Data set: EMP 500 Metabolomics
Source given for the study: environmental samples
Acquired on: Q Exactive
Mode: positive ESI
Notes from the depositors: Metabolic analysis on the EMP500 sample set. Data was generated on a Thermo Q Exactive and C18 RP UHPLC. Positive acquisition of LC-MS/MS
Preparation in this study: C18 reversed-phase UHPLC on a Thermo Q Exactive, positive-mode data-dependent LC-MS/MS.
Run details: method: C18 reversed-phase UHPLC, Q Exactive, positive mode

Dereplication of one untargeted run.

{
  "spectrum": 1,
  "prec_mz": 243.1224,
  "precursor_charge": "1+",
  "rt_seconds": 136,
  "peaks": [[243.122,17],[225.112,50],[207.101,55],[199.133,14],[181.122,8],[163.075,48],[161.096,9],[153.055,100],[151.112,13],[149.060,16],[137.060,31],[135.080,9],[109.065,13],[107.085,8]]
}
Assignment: C12H19O5+; most likely C12H18O5 as [M+H]+. No structure assigned. (p = 0.97).
Peak formulas, by exact mass: 107.085 C8H11+ (loss of C4H8O5) | 109.065 C7H9O+ (loss of C5H10O4) | 135.080 C9H11O+ (loss of C3H8O4) | 137.060 C8H9O2+ (loss of C4H10O3) | 149.060 C9H9O2+ (loss of C3H10O3) | 151.112 C10H15O+ (loss of C2H4O4) | 153.055 C8H9O3+ (loss of C4H10O2) | 161.096 C11H13O+ (loss of CH6O4) | 163.075 C10H11O2+ (loss of C2H8O3) | 181.122 C11H17O2+ (loss of CH2O3) | 199.133 C11H19O3+ (loss of CO2) | 207.101 C12H15O3+ (loss of 2 H2O) | 225.112 C12H17O4+ (loss of H2O) | 243.122 precursor

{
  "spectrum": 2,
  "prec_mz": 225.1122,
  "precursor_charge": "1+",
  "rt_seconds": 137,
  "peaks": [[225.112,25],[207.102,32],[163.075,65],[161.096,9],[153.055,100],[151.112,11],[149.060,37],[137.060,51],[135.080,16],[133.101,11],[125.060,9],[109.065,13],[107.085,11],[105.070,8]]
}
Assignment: The ion is C12H17O4+. (p = 1.00) Possibly an in-source product of 1.
Peak formulas, by exact mass: 105.070 C8H9+ (loss of C4H8O4) | 107.085 C8H11+ (loss of C4H6O4) | 109.065 C7H9O+ (loss of C5H8O3) | 125.060 C7H9O2+ (loss of C5H8O2) | 133.101 C10H13+ (loss of C2H4O4) | 135.080 C9H11O+ (loss of C3H6O3) | 137.060 C8H9O2+ (loss of C4H8O2) | 149.060 C9H9O2+ (loss of C3H8O2) | 151.112 C10H15O+ (loss of C2H2O3) | 153.055 C8H9O3+ (loss of C4H8O) | 161.096 C11H13O+ (loss of CH2O2 + H2O) | 163.075 C10H11O2+ (loss of C2H6O2) | 207.102 C12H15O3+ (loss of H2O) | 225.112 precursor

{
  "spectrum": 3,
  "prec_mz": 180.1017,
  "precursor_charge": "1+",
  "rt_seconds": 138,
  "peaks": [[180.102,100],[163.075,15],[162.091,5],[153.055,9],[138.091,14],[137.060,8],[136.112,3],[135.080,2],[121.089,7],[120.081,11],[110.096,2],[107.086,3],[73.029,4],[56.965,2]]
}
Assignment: The ion is C10H14NO2+. (p = 0.99).
Peak formulas, by exact mass: 73.029 C3H5O2+ (loss of C7H9N) | 107.086 C8H11+ (loss of C2H3NO2) | 110.096 C7H12N+ (loss of C3H2O2) | 120.081 C8H10N+ (loss of C2H4O2) | 121.089 C8H11N+• | 135.080 C9H11O+ (loss of CH3NO) | 136.112 C9H14N+ (loss of CO2) | 137.060 C8H9O2+ (loss of C2H5N) | 138.091 C8H12NO+ (loss of C2H2O) | 162.091 C10H12NO+ (loss of H2O) | 163.075 C10H11O2+ (loss of NH3) | 180.102 precursor

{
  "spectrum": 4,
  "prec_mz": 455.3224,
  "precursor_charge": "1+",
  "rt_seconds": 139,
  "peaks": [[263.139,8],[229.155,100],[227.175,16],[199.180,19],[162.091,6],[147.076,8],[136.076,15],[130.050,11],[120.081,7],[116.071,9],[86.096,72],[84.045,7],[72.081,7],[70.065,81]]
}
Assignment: C23H43N4O5+; most likely C23H42N4O5 as [M+H]+. No structure assigned. Class: Polypeptides. (p = 0.98).
Peak formulas, by exact mass: 70.065 C4H8N+ | 72.081 C4H10N+ | 84.045 C4H6NO+ | 86.096 C5H12N+ | 116.071 C5H10NO2+ | 120.081 C8H10N+ | 130.050 C5H8NO3+ | 136.076 C8H10NO+ | 147.076 C5H11N2O3+ | 162.091 C10H12NO+ | 199.180 C11H23N2O+ | 227.175 C12H23N2O2+ | 229.155 C11H21N2O3+

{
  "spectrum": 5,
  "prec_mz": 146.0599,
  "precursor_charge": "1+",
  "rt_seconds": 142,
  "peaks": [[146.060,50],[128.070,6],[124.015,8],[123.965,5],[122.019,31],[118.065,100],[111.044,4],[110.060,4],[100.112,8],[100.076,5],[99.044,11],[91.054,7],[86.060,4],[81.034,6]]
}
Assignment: The ion is C9H8NO+. (p = 1.00).
Peak formulas, by exact mass: 81.034 C5H5O+ (loss of C4H3N) | 91.054 C7H7+ (loss of C2HNO) | 118.065 C8H8N+ (loss of CO) | 146.060 precursor

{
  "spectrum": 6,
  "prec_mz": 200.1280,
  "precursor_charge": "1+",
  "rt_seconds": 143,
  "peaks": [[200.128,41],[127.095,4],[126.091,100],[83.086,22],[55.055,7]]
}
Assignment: C10H18NO3+; most likely C10H17NO3 as [M+H]+. No structure assigned. (p = 0.96).
Peak formulas, by exact mass: 55.055 C4H7+ (loss of C6H11NO3) | 83.086 C6H11+ (loss of C4H7NO3) | 126.091 C7H12NO+ (loss of C3H6O2) | 200.128 precursor

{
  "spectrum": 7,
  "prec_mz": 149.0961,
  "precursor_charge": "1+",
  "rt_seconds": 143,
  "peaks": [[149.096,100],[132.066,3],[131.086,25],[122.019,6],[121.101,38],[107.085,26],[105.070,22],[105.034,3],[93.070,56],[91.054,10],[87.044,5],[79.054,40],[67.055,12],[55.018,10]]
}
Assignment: The ion is C10H13O+. (p = 1.00).
Peak formulas, by exact mass: 55.018 C3H3O+ (loss of C7H10) | 67.055 C5H7+ (loss of C5H6O) | 79.054 C6H7+ (loss of C4H6O) | 91.054 C7H7+ (loss of C3H6O) | 93.070 C7H9+ (loss of C3H4O) | 105.034 C7H5O+ (loss of C3H8) | 105.070 C8H9+ (loss of C2H4O) | 107.085 C8H11+ (loss of C2H2O) | 121.101 C9H13+ (loss of CO) | 131.086 C10H11+ (loss of H2O) | 149.096 precursor

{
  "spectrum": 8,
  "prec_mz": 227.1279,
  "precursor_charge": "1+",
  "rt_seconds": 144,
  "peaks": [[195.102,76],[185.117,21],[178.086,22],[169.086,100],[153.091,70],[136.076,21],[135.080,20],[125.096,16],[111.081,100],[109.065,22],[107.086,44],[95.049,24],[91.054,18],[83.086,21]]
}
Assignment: C12H19O4+; most likely C12H18O4 as [M+H]+. No structure assigned. Class: Keto acids and derivatives. (p = 0.95).
Peak formulas, by exact mass: 83.086 C6H11+ (loss of C6H8O4) | 91.054 C7H7+ (loss of C5H12O4) | 95.049 C6H7O+ (loss of C6H12O3) | 107.086 C8H11+ (loss of C4H8O4) | 109.065 C7H9O+ (loss of C5H10O3) | 111.081 C7H11O+ (loss of C5H8O3) | 125.096 C8H13O+ (loss of C4H6O3) | 135.080 C9H11O+ (loss of C3H8O3) | 153.091 C9H13O2+ (loss of C3H6O2) | 169.086 C9H13O3+ (loss of C3H6O) | 185.117 C10H17O3+ (loss of C2H2O) | 195.102 C11H15O3+ (loss of CH4O)

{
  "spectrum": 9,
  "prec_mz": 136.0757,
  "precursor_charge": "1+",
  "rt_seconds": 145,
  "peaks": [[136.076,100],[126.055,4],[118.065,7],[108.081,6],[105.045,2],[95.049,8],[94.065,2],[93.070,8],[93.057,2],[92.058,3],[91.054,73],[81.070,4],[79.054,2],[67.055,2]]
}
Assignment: The ion is C8H10NO+. (p = 1.00).
Peak formulas, by exact mass: 81.070 C6H9+ (loss of C2HNO) | 91.054 C7H7+ (loss of CH3NO) | 93.070 C7H9+ (loss of HNCO) | 95.049 C6H7O+ (loss of C2H3N) | 108.081 C7H10N+ (loss of CO) | 118.065 C8H8N+ (loss of H2O) | 136.076 precursor

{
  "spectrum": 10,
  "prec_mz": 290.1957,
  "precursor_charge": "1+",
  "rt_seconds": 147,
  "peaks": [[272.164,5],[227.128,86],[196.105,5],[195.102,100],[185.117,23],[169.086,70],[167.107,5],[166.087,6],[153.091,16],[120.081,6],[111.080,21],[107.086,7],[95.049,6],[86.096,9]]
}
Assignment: C14H28NO5+; most likely C14H24O5 as [M+NH4]+. No structure assigned. (p = 0.96).
Peak formulas, by exact mass: 95.049 C6H7O+ (loss of C8H21NO4) | 107.086 C8H11+ (loss of C6H17NO5) | 111.080 C7H11O+ (loss of C7H17NO4) | 153.091 C9H13O2+ (loss of C5H15NO3) | 185.117 C10H17O3+ (loss of C4H11NO2) | 195.102 C11H15O3+ (loss of C3H13NO2) | 227.128 C12H19O4+ (loss of C2H9NO)

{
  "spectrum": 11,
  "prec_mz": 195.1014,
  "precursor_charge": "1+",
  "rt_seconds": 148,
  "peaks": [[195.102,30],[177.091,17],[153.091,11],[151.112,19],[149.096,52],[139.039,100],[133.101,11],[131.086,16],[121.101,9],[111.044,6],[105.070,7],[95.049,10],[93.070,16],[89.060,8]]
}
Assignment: The ion is C11H15O3+. (p = 1.00).
Peak formulas, by exact mass: 93.070 C7H9+ (loss of C4H6O3) | 95.049 C6H7O+ (loss of C5H8O2) | 105.070 C8H9+ (loss of C3H6O3) | 111.044 C6H7O2+ (loss of C5H8O) | 121.101 C9H13+ (loss of C2H2O3) | 131.086 C10H11+ (loss of CH2O2 + H2O) | 133.101 C10H13+ (loss of CH2O3) | 139.039 C7H7O3+ (loss of C4H8) | 149.096 C10H13O+ (loss of CH2O2) | 151.112 C10H15O+ (loss of CO2) | 153.091 C9H13O2+ (loss of C2H2O) | 177.091 C11H13O2+ (loss of H2O) | 195.102 precursor

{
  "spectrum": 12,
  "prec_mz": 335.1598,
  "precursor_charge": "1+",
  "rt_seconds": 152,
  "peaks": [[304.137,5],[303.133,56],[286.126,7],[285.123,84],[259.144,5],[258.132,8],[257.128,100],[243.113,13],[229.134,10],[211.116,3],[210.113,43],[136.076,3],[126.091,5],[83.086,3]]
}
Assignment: C17H23N2O5+; most likely C17H22N2O5 as [M+H]+. No structure assigned. (p = 0.99).
Peak formulas, by exact mass: 126.091 C7H12NO+ | 210.113 C11H16NO3+ (loss of C6H7NO2) | 229.134 C14H17N2O+ (loss of C3H6O4) | 243.113 C14H15N2O2+ (loss of C3H8O3) | 257.128 C15H17N2O2+ (loss of C2H6O3) | 259.144 C15H19N2O2+ (loss of C2H4O3) | 285.123 C16H17N2O3+ (loss of CH6O2) | 303.133 C16H19N2O4+ (loss of CH4O)

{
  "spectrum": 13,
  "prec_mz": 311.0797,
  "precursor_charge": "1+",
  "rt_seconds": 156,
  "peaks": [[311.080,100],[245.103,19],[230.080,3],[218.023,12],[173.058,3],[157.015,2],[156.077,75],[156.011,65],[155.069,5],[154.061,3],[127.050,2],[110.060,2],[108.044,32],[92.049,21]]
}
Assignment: Sulfadimethoxine, C12H14N4O4S, [M+H]+, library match (level 2). SMILES COc1cc(NS(=O)(=O)c2ccc(N)cc2)nc(OC)n1 Ambiguous: Sulfadoxine (COc1ncnc(NS(=O)(=O)c2ccc(N)cc2)c1OC) fits too. Class: Benzenoids > Benzene and substituted derivatives.
Peak formulas, by exact mass: 92.049 C6H6N+ | 108.044 C6H6NO+ | 110.060 C6H8NO+ | 127.050 C5H7N2O2+ (loss of C7H8N2O2S) | 154.061 C6H8N3O2+ (loss of C6H7NO2S) | 156.011 C6H6NO2S+ (loss of C6H9N3O2) | 156.077 C6H10N3O2+ (loss of C6H5NO2S) | 218.023 C6H8N3O4S+ (loss of C6H7N) | 245.103 C12H13N4O2+ (loss of H2O2S) | 311.080 precursor

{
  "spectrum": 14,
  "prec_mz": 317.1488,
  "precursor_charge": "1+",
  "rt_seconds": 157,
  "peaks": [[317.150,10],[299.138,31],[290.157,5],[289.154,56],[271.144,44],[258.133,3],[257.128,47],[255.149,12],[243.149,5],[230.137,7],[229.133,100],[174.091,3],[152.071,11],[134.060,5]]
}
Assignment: C17H21N2O4+; most likely C17H20N2O4 as [M+H]+. No structure assigned. Class: Tetrapyrroles and derivatives. (p = 0.85).
Peak formulas, by exact mass: 134.060 C8H8NO+ (loss of C9H13NO3) | 152.071 C8H10NO2+ (loss of C9H11NO2) | 229.133 C14H17N2O+ (loss of C3H4O3) | 243.149 C15H19N2O+ (loss of C2H2O3) | 255.149 C16H19N2O+ (loss of CH2O3) | 257.128 C15H17N2O2+ (loss of C2H4O2) | 271.144 C16H19N2O2+ (loss of CH2O2) | 289.154 C16H21N2O3+ (loss of CO) | 299.138 C17H19N2O3+ (loss of H2O) | 317.150 precursor
Candidates for C17H20N2O4 [M+H]+, with the chance of each: CCC1=C(C)C(=O)NC1=Cc1[nH]c(C=O)c(CCC(=O)O)c1C (in silico) (0.11) | CCC1=C(C)C(=Cc2[nH]c(C=O)c(CCC(=O)O)c2C)NC1=O (in silico) (0.05) | not listed (0.84)

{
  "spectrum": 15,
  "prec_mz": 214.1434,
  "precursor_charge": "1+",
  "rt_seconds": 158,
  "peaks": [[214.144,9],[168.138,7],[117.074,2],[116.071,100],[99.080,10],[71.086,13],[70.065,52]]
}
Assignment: The ion is C11H20NO3+. Class: Carboxylic acids and derivatives. (p = 1.00).
Peak formulas, by exact mass: 70.065 C4H8N+ (loss of C7H12O3) | 71.086 C5H11+ (loss of C6H9NO3) | 99.080 C6H11O+ (loss of C5H9NO2) | 116.071 C5H10NO2+ (loss of C6H10O) | 168.138 C10H18NO+ (loss of CH2O2) | 214.144 precursor

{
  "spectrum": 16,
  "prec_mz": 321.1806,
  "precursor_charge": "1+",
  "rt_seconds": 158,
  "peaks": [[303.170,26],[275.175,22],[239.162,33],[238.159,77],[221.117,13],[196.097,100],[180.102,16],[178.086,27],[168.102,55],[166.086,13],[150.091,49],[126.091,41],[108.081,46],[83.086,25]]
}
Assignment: Tentative composition C17H25N2O4+. (p = 0.78).
Peak formulas, by exact mass: 83.086 C6H11+ | 108.081 C7H10N+ | 126.091 C7H12NO+ (loss of C10H13NO3) | 150.091 C9H12NO+ (loss of C8H13NO3) | 166.086 C9H12NO2+ (loss of C8H13NO2) | 168.102 C9H14NO2+ (loss of C8H11NO2) | 178.086 C10H12NO2+ (loss of C7H13NO2) | 180.102 C10H14NO2+ (loss of C7H11NO2) | 196.097 C10H14NO3+ (loss of C7H11NO) | 221.117 C13H17O3+ (loss of C4H8N2O) | 275.175 C16H23N2O2+ (loss of CH2O2) | 303.170 C17H23N2O3+ (loss of H2O)

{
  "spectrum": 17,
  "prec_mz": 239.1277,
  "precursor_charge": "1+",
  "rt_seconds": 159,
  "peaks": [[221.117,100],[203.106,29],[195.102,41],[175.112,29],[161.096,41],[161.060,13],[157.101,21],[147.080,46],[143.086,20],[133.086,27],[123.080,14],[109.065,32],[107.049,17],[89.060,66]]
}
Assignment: C13H19O4+; most likely C13H18O4 as [M+H]+. No structure assigned. (p = 0.92).
Peak formulas, by exact mass: 89.060 C4H9O2+ (loss of C9H10O2) | 107.049 C7H7O+ (loss of C6H12O3) | 109.065 C7H9O+ (loss of C6H10O3) | 123.080 C8H11O+ (loss of C5H8O3) | 133.086 C6H13O3+ (loss of C7H6O) | 143.086 C11H11+ (loss of C2H8O4) | 147.080 C10H11O+ (loss of C3H8O3) | 157.101 C12H13+ (loss of CH6O4) | 161.060 C10H9O2+ (loss of C3H10O2) | 161.096 C11H13O+ (loss of C2H6O3) | 175.112 C12H15O+ (loss of CH2O2 + H2O) | 195.102 C11H15O3+ (loss of C2H4O) | 203.106 C13H15O2+ (loss of 2 H2O) | 221.117 C13H17O3+ (loss of H2O)
Candidates for C13H18O4 [M+H]+, with the chance of each: CC12CCC(=O)C(CCC(=O)O)C1CCC2=O (0.15) | not listed (0.85)

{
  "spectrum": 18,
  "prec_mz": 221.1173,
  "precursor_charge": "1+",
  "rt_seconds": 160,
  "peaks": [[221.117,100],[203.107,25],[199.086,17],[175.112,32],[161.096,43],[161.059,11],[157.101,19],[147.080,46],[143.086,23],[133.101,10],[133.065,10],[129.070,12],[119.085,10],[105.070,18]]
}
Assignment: The ion is C13H17O3+. (p = 0.99) Co-elutes with 17, which gives this ion as a fragment: possibly formed in the source.
Peak formulas, by exact mass: 105.070 C8H9+ (loss of C5H8O3) | 119.085 C9H11+ (loss of C4H6O3) | 129.070 C10H9+ (loss of C3H8O3) | 133.065 C9H9O+ (loss of C4H8O2) | 133.101 C10H13+ (loss of C3H4O3) | 143.086 C11H11+ (loss of C2H6O3) | 147.080 C10H11O+ (loss of C3H6O2) | 157.101 C12H13+ (loss of CH2O2 + H2O) | 161.059 C10H9O2+ (loss of C3H8O) | 161.096 C11H13O+ (loss of C2H4O2) | 175.112 C12H15O+ (loss of CH2O2) | 203.107 C13H15O2+ (loss of H2O) | 221.117 precursor

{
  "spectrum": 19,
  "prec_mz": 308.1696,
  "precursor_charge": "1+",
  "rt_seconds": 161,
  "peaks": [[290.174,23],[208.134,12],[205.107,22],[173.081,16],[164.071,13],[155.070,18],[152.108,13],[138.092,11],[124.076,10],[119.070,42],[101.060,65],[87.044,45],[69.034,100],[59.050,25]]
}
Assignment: C13H26NO7+; most likely C13H22O7 as [M+NH4]+. No structure assigned. (p = 0.93).
Peak formulas, by exact mass: 59.050 C3H7O+ | 69.034 C4H5O+ | 87.044 C4H7O2+ | 101.060 C5H9O2+ | 119.070 C5H11O3+ (loss of C8H15NO4) | 152.108 C9H14NO+ (loss of C4H12O6) | 155.070 C8H11O3+ (loss of C5H15NO4) | 164.071 C9H10NO2+ (loss of C4H16O5) | 173.081 C8H13O4+ (loss of C5H13NO3) | 205.107 C9H17O5+ (loss of C4H9NO2) | 208.134 C12H18NO2+ (loss of CH8O5)
Candidates for C13H22O7 [M+NH4]+, with the chance of each: COC(=O)CC(C)OC(=O)CC(C)OC(=O)CC(C)O (0.11) | not listed (0.89)

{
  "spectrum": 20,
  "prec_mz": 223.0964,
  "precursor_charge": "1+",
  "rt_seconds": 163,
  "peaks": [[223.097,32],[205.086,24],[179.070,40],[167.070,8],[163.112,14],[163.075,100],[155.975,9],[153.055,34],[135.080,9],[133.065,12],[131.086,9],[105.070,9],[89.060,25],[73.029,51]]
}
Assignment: The ion is C12H15O4+. (p = 0.99).
Peak formulas, by exact mass: 73.029 C3H5O2+ (loss of C9H10O2) | 89.060 C4H9O2+ (loss of C8H6O2) | 105.070 C8H9+ (loss of C4H6O4) | 131.086 C10H11+ (loss of C2H4O4) | 133.065 C9H9O+ (loss of C3H6O3) | 135.080 C9H11O+ (loss of C3H4O3) | 153.055 C8H9O3+ (loss of C4H6O) | 163.075 C10H11O2+ (loss of C2H4O2) | 167.070 C9H11O3+ (loss of C3H4O) | 179.070 C10H11O3+ (loss of C2H4O) | 205.086 C12H13O3+ (loss of H2O) | 223.097 precursor

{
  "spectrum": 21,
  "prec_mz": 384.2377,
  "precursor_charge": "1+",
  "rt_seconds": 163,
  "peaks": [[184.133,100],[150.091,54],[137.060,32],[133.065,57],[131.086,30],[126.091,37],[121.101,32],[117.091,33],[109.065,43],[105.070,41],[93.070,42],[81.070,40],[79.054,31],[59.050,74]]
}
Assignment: The ion is C20H34NO6+. (p = 0.96).
Peak formulas, by exact mass: 59.050 C3H7O+ | 79.054 C6H7+ | 81.070 C6H9+ | 93.070 C7H9+ | 105.070 C8H9+ | 109.065 C7H9O+ | 117.091 C6H13O2+ | 121.101 C9H13+ | 131.086 C10H11+ | 133.065 C9H9O+ | 137.060 C8H9O2+ | 150.091 C9H12NO+ | 184.133 C10H18NO2+

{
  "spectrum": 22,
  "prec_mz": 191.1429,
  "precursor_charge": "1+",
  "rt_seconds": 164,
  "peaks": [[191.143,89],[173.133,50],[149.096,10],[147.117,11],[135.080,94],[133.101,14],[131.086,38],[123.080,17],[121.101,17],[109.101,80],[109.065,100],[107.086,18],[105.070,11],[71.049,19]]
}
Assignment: The ion is C13H19O+. (p = 1.00).
Peak formulas, by exact mass: 71.049 C4H7O+ (loss of C9H12) | 105.070 C8H9+ (loss of C5H10O) | 107.086 C8H11+ (loss of C5H8O) | 109.065 C7H9O+ (loss of C6H10) | 109.101 C8H13+ (loss of C5H6O) | 121.101 C9H13+ (loss of C4H6O) | 123.080 C8H11O+ (loss of C5H8) | 131.086 C10H11+ (loss of C3H8O) | 133.101 C10H13+ (loss of C3H6O) | 135.080 C9H11O+ (loss of C4H8) | 147.117 C11H15+ (loss of C2H4O) | 149.096 C10H13O+ (loss of C3H6) | 173.133 C13H17+ (loss of H2O) | 191.143 precursor

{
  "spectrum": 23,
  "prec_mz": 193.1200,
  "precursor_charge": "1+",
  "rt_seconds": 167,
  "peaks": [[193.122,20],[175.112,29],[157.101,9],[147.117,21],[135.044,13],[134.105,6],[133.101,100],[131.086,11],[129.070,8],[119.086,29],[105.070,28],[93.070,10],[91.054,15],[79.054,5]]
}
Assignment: The ion is C12H17O2+. (p = 0.92).
Peak formulas, by exact mass: 79.054 C6H7+ (loss of C6H10O2) | 91.054 C7H7+ (loss of C5H10O2) | 93.070 C7H9+ (loss of C5H8O2) | 105.070 C8H9+ (loss of C4H8O2) | 119.086 C9H11+ (loss of C3H6O2) | 129.070 C10H9+ (loss of C2H8O2) | 131.086 C10H11+ (loss of C2H6O2) | 133.101 C10H13+ (loss of C2H4O2) | 135.044 C8H7O2+ (loss of C4H10) | 147.117 C11H15+ (loss of CH2O2) | 157.101 C12H13+ (loss of 2 H2O) | 175.112 C12H15O+ (loss of H2O) | 193.122 precursor

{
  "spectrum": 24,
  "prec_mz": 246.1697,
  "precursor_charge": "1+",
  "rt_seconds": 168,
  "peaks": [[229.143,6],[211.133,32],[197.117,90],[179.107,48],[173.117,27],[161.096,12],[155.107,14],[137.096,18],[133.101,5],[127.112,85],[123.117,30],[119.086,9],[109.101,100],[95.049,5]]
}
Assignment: The ion is C12H24NO4+. Class: Keto acids and derivatives. (p = 1.00).
Peak formulas, by exact mass: 95.049 C6H7O+ (loss of C6H17NO3) | 109.101 C8H13+ (loss of C4H11NO4) | 119.086 C9H11+ (loss of C3H13NO4) | 123.117 C9H15+ (loss of C3H9NO4) | 127.112 C8H15O+ (loss of C4H9NO3) | 133.101 C10H13+ (loss of C2H11NO4) | 137.096 C9H13O+ (loss of C3H11NO3) | 155.107 C9H15O2+ (loss of C3H9NO2) | 161.096 C11H13O+ (loss of CH11NO3) | 173.117 C9H17O3+ (loss of C3H7NO) | 179.107 C11H15O2+ (loss of CH9NO2) | 197.117 C11H17O3+ (loss of CH7NO) | 211.133 C12H19O3+ (loss of H2O + NH3) | 229.143 C12H21O4+ (loss of NH3)

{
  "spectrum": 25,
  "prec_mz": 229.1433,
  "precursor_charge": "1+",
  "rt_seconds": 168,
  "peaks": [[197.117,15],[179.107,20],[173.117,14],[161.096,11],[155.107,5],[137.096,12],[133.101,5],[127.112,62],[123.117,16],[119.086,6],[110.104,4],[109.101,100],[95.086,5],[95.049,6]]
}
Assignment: C12H21O4+; most likely C12H20O4 as [M+H]+. No structure assigned. Class: Keto acids and derivatives. (p = 0.99).
Peak formulas, by exact mass: 95.049 C6H7O+ (loss of C6H14O3) | 95.086 C7H11+ (loss of C5H10O4) | 109.101 C8H13+ (loss of C4H8O4) | 119.086 C9H11+ (loss of C3H10O4) | 123.117 C9H15+ (loss of C3H6O4) | 127.112 C8H15O+ (loss of C4H6O3) | 133.101 C10H13+ (loss of C2H8O4) | 137.096 C9H13O+ (loss of C3H8O3) | 155.107 C9H15O2+ (loss of C3H6O2) | 161.096 C11H13O+ (loss of CH8O3) | 173.117 C9H17O3+ (loss of C3H4O) | 179.107 C11H15O2+ (loss of CH6O2) | 197.117 C11H17O3+ (loss of CH4O)

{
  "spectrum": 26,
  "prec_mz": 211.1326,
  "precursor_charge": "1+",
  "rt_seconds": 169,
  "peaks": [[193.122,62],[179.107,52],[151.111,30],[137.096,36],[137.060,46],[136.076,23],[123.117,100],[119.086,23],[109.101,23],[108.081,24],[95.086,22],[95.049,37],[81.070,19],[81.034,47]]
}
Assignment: The ion is C12H19O3+. (p = 1.00).
Peak formulas, by exact mass: 81.034 C5H5O+ (loss of C7H14O2) | 81.070 C6H9+ (loss of C6H10O3) | 95.049 C6H7O+ (loss of C6H12O2) | 95.086 C7H11+ (loss of C5H8O3) | 109.101 C8H13+ (loss of C4H6O3) | 119.086 C9H11+ (loss of C3H8O3) | 123.117 C9H15+ (loss of C3H4O3) | 137.060 C8H9O2+ (loss of C4H10O) | 137.096 C9H13O+ (loss of C3H6O2) | 151.111 C10H15O+ (loss of C2H4O2) | 179.107 C11H15O2+ (loss of CH4O) | 193.122 C12H17O2+ (loss of H2O)

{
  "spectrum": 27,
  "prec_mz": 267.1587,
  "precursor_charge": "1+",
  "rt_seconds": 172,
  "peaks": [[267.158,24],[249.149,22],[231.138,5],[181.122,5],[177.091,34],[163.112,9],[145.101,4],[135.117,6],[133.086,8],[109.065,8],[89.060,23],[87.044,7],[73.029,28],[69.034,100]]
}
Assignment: The ion is C15H23O4+. (p = 1.00).
Peak formulas, by exact mass: 69.034 C4H5O+ (loss of C11H18O3) | 73.029 C3H5O2+ (loss of C12H18O2) | 87.044 C4H7O2+ (loss of C11H16O2) | 109.065 C7H9O+ (loss of C8H14O3) | 135.117 C10H15+ (loss of C5H8O4) | 163.112 C11H15O+ (loss of C4H8O3) | 177.091 C11H13O2+ (loss of C4H10O2) | 181.122 C11H17O2+ (loss of C4H6O2) | 231.138 C15H19O2+ (loss of 2 H2O) | 249.149 C15H21O3+ (loss of H2O) | 267.158 precursor

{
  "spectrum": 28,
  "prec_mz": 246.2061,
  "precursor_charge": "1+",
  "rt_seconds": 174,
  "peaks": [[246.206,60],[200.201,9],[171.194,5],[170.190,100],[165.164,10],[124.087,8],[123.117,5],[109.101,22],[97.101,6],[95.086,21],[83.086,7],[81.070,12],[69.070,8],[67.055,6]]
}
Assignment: C13H28NO3+; most likely C13H27NO3 as [M+H]+. No structure assigned. (p = 0.94).
Peak formulas, by exact mass: 67.055 C5H7+ (loss of C8H21NO3) | 69.070 C5H9+ (loss of C8H19NO3) | 81.070 C6H9+ (loss of C7H19NO3) | 83.086 C6H11+ (loss of C7H17NO3) | 95.086 C7H11+ (loss of C6H17NO3) | 97.101 C7H13+ (loss of C6H15NO3) | 109.101 C8H13+ (loss of C5H15NO3) | 123.117 C9H15+ (loss of C4H13NO3) | 165.164 C12H21+ (loss of CH7NO3) | 170.190 C11H24N+ (loss of C2H4O3) | 200.201 C12H26NO+ (loss of CH2O2) | 246.206 precursor

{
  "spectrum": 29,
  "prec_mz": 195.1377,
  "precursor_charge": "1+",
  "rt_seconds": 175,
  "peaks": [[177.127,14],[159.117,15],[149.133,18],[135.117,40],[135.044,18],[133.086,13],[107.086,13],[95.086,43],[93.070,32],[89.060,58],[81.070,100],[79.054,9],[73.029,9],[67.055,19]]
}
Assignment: The ion is C12H19O2+. (p = 1.00).
Peak formulas, by exact mass: 67.055 C5H7+ (loss of C7H12O2) | 73.029 C3H5O2+ (loss of C9H14) | 79.054 C6H7+ (loss of C6H12O2) | 81.070 C6H9+ (loss of C6H10O2) | 93.070 C7H9+ (loss of C5H10O2) | 95.086 C7H11+ (loss of C5H8O2) | 107.086 C8H11+ (loss of C4H8O2) | 135.117 C10H15+ (loss of C2H4O2) | 149.133 C11H17+ (loss of CH2O2) | 159.117 C12H15+ (loss of 2 H2O) | 177.127 C12H17O+ (loss of H2O)

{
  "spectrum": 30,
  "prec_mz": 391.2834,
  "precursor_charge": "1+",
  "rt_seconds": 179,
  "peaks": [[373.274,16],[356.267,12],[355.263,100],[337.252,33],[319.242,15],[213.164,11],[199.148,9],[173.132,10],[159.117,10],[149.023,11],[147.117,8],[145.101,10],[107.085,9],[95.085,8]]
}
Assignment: Neutral formula C24H40O5 ([M+H-H2O]+); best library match cholic acid, SMILES C1(C(C)CCC(=O)O)CCC2C3C(O)CC4CC(O)CCC4(C)C3CC(O)C12C. The spectrum does not separate it from 3a,4b,7a-trihydroxy-5b-cholanoic acid (CC(CCC(=O)O)C1CCC2C3C(O)CC4C(O)C(O)CCC4(C)C3CCC12C). Class: Lipids and lipid-like molecules > Steroids and steroid derivatives.
Peak formulas, by exact mass: 95.085 C7H11+ | 107.085 C8H11+ | 145.101 C11H13+ | 147.117 C11H15+ | 159.117 C12H15+ | 173.132 C13H17+ | 199.148 C15H19+ (loss of C9H20O4) | 213.164 C16H21+ (loss of C8H18O4) | 319.242 C24H31+ (loss of H8O4) | 337.252 C24H33O+ (loss of 3 H2O) | 355.263 C24H35O2+ (loss of 2 H2O) | 373.274 C24H37O3+ (loss of H2O)

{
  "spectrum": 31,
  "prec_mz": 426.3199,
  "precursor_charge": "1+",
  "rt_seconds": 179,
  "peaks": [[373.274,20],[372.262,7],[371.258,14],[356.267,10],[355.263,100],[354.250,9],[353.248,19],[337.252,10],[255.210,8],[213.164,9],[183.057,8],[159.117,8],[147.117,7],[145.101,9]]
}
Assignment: C24H40O5, [M+NH4]+: cholic acid or an isomer (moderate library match). CC(CCC(=O)O)C1CCC2C3C(O)CC4CC(O)CCC4(C)C3CC(O)C12C. Compound class: Lipids and lipid-like molecules / Steroids and steroid derivatives.
Peak formulas, by exact mass: 145.101 C11H13+ | 147.117 C11H15+ | 159.117 C12H15+ | 213.164 C16H21+ | 337.252 C24H33O+ (loss of H11NO4) | 355.263 C24H35O2+ (loss of H9NO3) | 373.274 C24H37O3+ (loss of 2 H2O + NH3)

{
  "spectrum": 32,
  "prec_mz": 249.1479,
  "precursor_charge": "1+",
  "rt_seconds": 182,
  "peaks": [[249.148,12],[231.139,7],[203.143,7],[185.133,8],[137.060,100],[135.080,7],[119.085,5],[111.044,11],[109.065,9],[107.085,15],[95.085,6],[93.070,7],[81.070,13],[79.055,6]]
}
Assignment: The ion is C15H21O3+. (p = 1.00).
Peak formulas, by exact mass: 79.055 C6H7+ (loss of C9H14O3) | 81.070 C6H9+ (loss of C9H12O3) | 93.070 C7H9+ (loss of C8H12O3) | 95.085 C7H11+ (loss of C8H10O3) | 107.085 C8H11+ (loss of C7H10O3) | 109.065 C7H9O+ (loss of C8H12O2) | 111.044 C6H7O2+ (loss of C9H14O) | 119.085 C9H11+ (loss of C6H10O3) | 135.080 C9H11O+ (loss of C6H10O2) | 137.060 C8H9O2+ (loss of C7H12O) | 185.133 C14H17+ (loss of CH2O2 + H2O) | 203.143 C14H19O+ (loss of CH2O2) | 231.139 C15H19O2+ (loss of H2O) | 249.148 precursor

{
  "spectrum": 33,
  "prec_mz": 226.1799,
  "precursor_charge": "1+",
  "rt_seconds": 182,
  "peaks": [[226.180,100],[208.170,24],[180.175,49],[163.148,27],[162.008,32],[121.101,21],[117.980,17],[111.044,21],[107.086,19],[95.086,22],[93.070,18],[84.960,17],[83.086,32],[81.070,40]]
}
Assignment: The ion is C13H24NO2+. (p = 1.00).
Peak formulas, by exact mass: 81.070 C6H9+ (loss of C7H15NO2) | 83.086 C6H11+ (loss of C7H13NO2) | 93.070 C7H9+ (loss of C6H15NO2) | 95.086 C7H11+ (loss of C6H13NO2) | 107.086 C8H11+ (loss of C5H13NO2) | 111.044 C6H7O2+ (loss of C7H17N) | 121.101 C9H13+ (loss of C4H11NO2) | 163.148 C12H19+ (loss of CH5NO2) | 180.175 C12H22N+ (loss of CH2O2) | 208.170 C13H22NO+ (loss of H2O) | 226.180 precursor
